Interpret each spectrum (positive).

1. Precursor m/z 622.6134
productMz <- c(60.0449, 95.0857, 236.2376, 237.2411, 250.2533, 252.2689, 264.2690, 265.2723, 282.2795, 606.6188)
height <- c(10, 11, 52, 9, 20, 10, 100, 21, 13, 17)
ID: [M+H]+ of Cer 40:1;O2, C40H79NO3 (rule-based lipid annotation). Retention time: 457 s.
Peak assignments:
60.0449 = C2H6NO+
95.0857 = C7H11+
236.2376 = C16H30N+
250.2533 = C17H32N+
252.2689 = C17H34N+
264.2690 = C18H34N+
282.2795 = C18H36NO+

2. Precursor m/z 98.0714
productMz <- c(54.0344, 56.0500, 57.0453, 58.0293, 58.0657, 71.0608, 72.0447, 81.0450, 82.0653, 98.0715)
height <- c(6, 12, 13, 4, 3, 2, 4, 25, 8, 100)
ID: The ion is C4H8N3+. Retention time: 456 s.
Peak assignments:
54.0344 = C3H4N+ (CH4N2 lost)
56.0500 = C3H6N+ (CH2N2 lost)
57.0453 = C2H5N2+ (C2H3N lost)
58.0657 = C3H8N+ (CN2 lost)
71.0608 = C3H7N2+ (HCN lost)
81.0450 = C4H5N2+ (NH3 lost)
98.0715 = C4H8N3+ (precursor)

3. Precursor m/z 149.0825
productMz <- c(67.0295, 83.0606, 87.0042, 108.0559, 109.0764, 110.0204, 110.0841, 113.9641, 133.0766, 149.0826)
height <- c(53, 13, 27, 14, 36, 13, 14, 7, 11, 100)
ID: The ion is C7H9N4+. Retention time: 459 s.
Structure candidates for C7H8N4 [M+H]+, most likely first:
7% (2,6-dimethylpyrimidin-4-yl)cyanamide, Cc1cc(NC#N)nc(C)n1
3% 5,7-dimethyl-[1,2,4]triazolo[1,5-a]pyrimidine, Cc1cc(C)n2ncnc2n1
90% other
Peak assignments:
67.0295 = C3H3N2+ (C4H6N2 lost)
83.0606 = C4H7N2+ (C3H2N2 lost)
108.0559 = C5H6N3+ (C2H3N lost)
109.0764 = C6H9N2+ (CN2 lost)
149.0826 = C7H9N4+ (precursor)

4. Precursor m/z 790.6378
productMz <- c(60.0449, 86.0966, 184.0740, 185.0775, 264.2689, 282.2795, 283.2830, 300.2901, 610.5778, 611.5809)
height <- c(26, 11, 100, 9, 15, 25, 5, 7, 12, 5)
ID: phosphatidylcholine; PC 36:0; C44H88NO8P; [M+H]+. Retention time: 459 s.
Peak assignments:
60.0449 = C2H6NO+
86.0966 = C5H12N+
184.0740 = C5H15NO4P+
264.2689 = C18H34N+
282.2795 = C18H36NO+
300.2901 = C18H38NO2+
610.5778 = C38H76NO4+

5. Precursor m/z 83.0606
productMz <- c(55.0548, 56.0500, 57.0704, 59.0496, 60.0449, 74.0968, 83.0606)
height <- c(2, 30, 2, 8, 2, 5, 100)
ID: Likely formula C4H6N2 ([M+H]+, ion C4H7N2+). Retention time: 467 s.
Structure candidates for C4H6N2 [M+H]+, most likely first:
37% Fomepizole, Cc1cn[nH]c1
6% 4-methylimidazole, Cc1cnc[nH]1
57% other
Peak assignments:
56.0500 = C3H6N+ (HCN lost)
83.0606 = C4H7N2+ (precursor)

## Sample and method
Sample origin: Mus musculus
Acquired on: Q-Exactive
Preparation in this study: Fecal extracts analysed on Vanquish UHPLC with Q Exactive MS, Kinetex C18 column (50x2 mm, 1.7 um); features detected with MZmine 4.2 and feature-based molecular networking.
Study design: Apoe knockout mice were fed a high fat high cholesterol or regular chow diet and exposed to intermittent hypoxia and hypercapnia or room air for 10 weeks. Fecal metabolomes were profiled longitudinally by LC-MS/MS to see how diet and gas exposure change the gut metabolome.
Material: feces
Genotype: Apoe knockout
Title: ApoEKO IHC mousegut
